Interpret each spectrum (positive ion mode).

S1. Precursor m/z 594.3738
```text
133.087 232 = C6H13O3+,
145.089 53,
177.112 102 = C8H17O4+,
189.109 43,
239.153 52,
525.287 180,
526.294 50,
577.343 851 = C25H53O14+ (loss of NH3),
578.350 222,
579.354 54,
594.370 999 = C25H56NO14+ (precursor)
```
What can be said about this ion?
C25H56NO14+; most likely C25H52O14 as [M+NH4]+. No structure assigned. Class: Glycerolipids. Observed at 2.8 min.
Structure candidates for C25H52O14 [M+NH4]+, most likely first: OCCOCCOCCOCCOCCOCCOCC(O)COCCOCCOCCOCCOCCO (in silico): 0.06; OCCOCCOCCOCCOCCOCCOCCOCC(O)COCCOCCOCCOCCO (in silico): 0.04; other: 0.90

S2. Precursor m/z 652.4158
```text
89.061 31 = C4H9O2+,
131.072 20 = C6H11O3+,
133.086 158 = C6H13O3+,
177.113 98 = C8H17O4+,
221.139 20 = C10H21O5+,
327.204 18,
353.214 15,
465.067 13,
547.330 17 = C24H51O13+,
635.385 280 = C28H59O15+ (loss of NH3),
636.387 95,
637.411 39,
652.413 999 = C28H62NO15+ (precursor)
```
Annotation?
Composition C28H62NO15+; not identified further. Class: Organooxygen compounds. Observed at 3.0 min.

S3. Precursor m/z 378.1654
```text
167.104 43,
182.087 43,
224.143 43,
240.229 129,
243.160 39,
251.946 55,
279.122 40,
321.160 50 = C19H26ClO2+ (loss of C2FN),
332.888 53,
358.033 40,
360.151 368 = C21H24ClFNO+ (loss of H2O),
361.148 137,
362.148 60,
378.162 999 = C21H26ClFNO2+ (precursor)
```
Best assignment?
Best structure, with high confidence: Reduced haloperidol, OC(CCCN1CCC(O)(c2ccc(Cl)cc2)CC1)c1ccc(F)cc1 (C21H25ClFNO2, [M+H]+). Observed at 4.9 min.
Structure candidates for C21H25ClFNO2 [M+H]+, most likely first: Reduced haloperidol, OC(CCCN1CCC(O)(c2ccc(Cl)cc2)CC1)c1ccc(F)cc1: 1.00; other: 0.00

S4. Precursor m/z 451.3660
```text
89.060 420,
133.086 566,
177.113 284,
195.122 71 = C8H19O5+,
213.220 110 = C14H29O+,
257.248 166 = C16H33O2+,
258.250 67,
283.178 270 = C12H27O7+,
284.176 65,
301.275 95 = C18H37O3+,
397.171 88,
433.194 300,
434.197 80,
451.363 999 = C24H51O7+ (precursor)
```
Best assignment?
C24H51O7+; most likely C24H50O7 as [M+H]+. No structure assigned. Class: Organooxygen compounds. Observed at 6.6 min.
Structure candidates for C24H50O7 [M+H]+, most likely first: Hexaethylene glycol monododecyl ether, CCCCCCCCCCCCOCCOCCOCCOCCOCCOCCO: 0.30; CCCCCCC(C)CCCCOCCOCCOCCOCCOCCOCCO (in silico): 0.03; other: 0.67

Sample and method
Source: Homo sapiens
Acquired on: maXis
Extract: ethanol-water 1:1
Method: C18 reverse phase, ESI positive, maXis
Clinical group: healthy
Material: facial skin swab
Dataset: Shiseido skin samples
Repository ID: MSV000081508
